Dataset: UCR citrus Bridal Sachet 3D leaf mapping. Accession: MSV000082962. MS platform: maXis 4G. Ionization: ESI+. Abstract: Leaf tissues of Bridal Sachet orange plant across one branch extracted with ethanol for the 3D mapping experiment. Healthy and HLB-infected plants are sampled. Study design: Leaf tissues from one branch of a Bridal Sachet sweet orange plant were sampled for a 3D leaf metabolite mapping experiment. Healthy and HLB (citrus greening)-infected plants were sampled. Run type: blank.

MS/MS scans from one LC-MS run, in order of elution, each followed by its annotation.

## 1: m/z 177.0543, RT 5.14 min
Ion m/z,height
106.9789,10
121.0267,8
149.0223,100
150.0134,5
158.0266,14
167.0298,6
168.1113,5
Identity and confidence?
The ion is C10H9O3+. (p = 0.99).
Peak formulas, by exact mass: 149.0223 = C8H5O3+ (C2H4 lost); 121.0267 = C7H5O2+ (C3H4O lost)
Possible structures (probability): Dimethyl phthalate, COC(=O)c1ccccc1C(=O)OC as [M+H-H2O]+ (0.26); 1a-methyl-7aH-oxireno[2,3-b]chromen-7-one, CC12Oc3ccccc3C(=O)C1O2 as [M+H]+ (0.04); something else (0.70)

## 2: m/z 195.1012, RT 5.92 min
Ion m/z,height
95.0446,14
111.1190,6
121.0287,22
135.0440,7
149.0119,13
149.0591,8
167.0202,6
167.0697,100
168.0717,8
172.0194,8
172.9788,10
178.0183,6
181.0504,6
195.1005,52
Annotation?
Likely formula C11H14O3 ([M+H]+, ion C11H15O3+). (p = 0.90).
Peak formulas, by exact mass: 195.1005 = C11H15O3+ precursor; 167.0697 = C9H11O3+ (C2H4 lost); 149.0591 = C9H9O2+ (C2H6O lost); 135.0440 = C8H7O2+ (C3H8O lost); 121.0287 = C7H5O2+ (C4H10O lost)
Possible structures for C11H14O3 [M+H]+ (probability): Butyl paraben, CCCCOC(=O)c1ccc(O)cc1 (0.24); something else (0.76)

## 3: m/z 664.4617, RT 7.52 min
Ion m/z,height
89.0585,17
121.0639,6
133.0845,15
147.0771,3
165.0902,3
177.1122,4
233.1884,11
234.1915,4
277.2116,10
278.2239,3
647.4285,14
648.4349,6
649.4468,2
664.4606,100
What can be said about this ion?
The ion is C34H66NO11+. Likely class: Benzene and substituted derivatives. (p = 0.99).
Peak formulas, by exact mass: 664.4606 = C34H66NO11+ precursor; 647.4285 = C34H63O11+ (NH3 lost); 133.0845 = C6H13O3+; 121.0639 = C8H9O+; 89.0585 = C4H9O2+

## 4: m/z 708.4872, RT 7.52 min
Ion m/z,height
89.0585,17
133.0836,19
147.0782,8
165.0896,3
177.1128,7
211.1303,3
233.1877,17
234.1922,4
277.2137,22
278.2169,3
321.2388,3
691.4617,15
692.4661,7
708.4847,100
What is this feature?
Likely formula C36H66O12 ([M+NH4]+, ion C36H70NO12+). (p = 0.94).
Peak formulas, by exact mass: 708.4847 = C36H70NO12+ precursor; 691.4617 = C36H67O12+ (NH3 lost); 321.2388 = C20H33O3+; 277.2137 = C18H29O2+; 211.1303 = C12H19O3+; 89.0585 = C4H9O2+
Possible structures for C36H66O12 [M+NH4]+ (probability): Octoxynol-11, CC(C)(C)CC(C)(C)c1ccc(OCCOCCOCCOCCOCCOCCOCCOCCOCCOCCOCCO)cc1 (0.51); CCCCCCCCc1ccc(OCCOCCOCCOCCOCCOCCOCCOCCOCCOCCOCCO)cc1 (0.11); something else (0.38)

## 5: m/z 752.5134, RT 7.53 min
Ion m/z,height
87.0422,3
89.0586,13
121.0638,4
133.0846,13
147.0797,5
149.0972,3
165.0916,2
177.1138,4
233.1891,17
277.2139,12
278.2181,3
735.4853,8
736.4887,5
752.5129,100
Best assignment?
The ion is C38H74NO13+. (p = 0.99).
Peak formulas, by exact mass: 752.5129 = C38H74NO13+ precursor; 735.4853 = C38H71O13+ (NH3 lost); 277.2139 = C18H29O2+; 147.0797 = C10H11O+; 133.0846 = C6H13O3+; 121.0638 = C8H9O+; 89.0586 = C4H9O2+; 87.0422 = C4H7O2+

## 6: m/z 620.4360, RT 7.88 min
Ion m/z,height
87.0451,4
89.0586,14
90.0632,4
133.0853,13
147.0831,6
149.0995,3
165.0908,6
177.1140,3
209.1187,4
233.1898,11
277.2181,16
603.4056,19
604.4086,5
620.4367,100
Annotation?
The ion is C32H62NO10+. (p = 0.98).
Peak formulas, by exact mass: 620.4367 = C32H62NO10+ precursor; 603.4056 = C32H59O10+ (NH3 lost); 133.0853 = C6H13O3+; 89.0586 = C4H9O2+; 87.0451 = C4H7O2+

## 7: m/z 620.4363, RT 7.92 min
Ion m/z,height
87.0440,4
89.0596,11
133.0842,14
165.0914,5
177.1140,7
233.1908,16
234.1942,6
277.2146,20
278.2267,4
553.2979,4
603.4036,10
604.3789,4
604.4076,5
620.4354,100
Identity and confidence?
The ion is C32H62NO10+. (p = 0.97).
Peak formulas, by exact mass: 620.4354 = C32H62NO10+ precursor; 603.4036 = C32H59O10+ (NH3 lost); 277.2146 = C18H29O2+; 133.0842 = C6H13O3+; 89.0596 = C4H9O2+; 87.0440 = C4H7O2+

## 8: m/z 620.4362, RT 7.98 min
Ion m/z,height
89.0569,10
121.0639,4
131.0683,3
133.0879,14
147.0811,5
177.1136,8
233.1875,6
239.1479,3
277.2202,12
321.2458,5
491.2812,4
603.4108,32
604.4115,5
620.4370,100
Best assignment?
The ion is C32H62NO10+. Likely class: Benzene and substituted derivatives. (p = 1.00).
Peak formulas, by exact mass: 620.4370 = C32H62NO10+ precursor; 603.4108 = C32H59O10+ (NH3 lost); 491.2812 = C24H43O10+; 239.1479 = C10H23O6+; 147.0811 = C10H11O+; 131.0683 = C6H11O3+; 121.0639 = C8H9O+
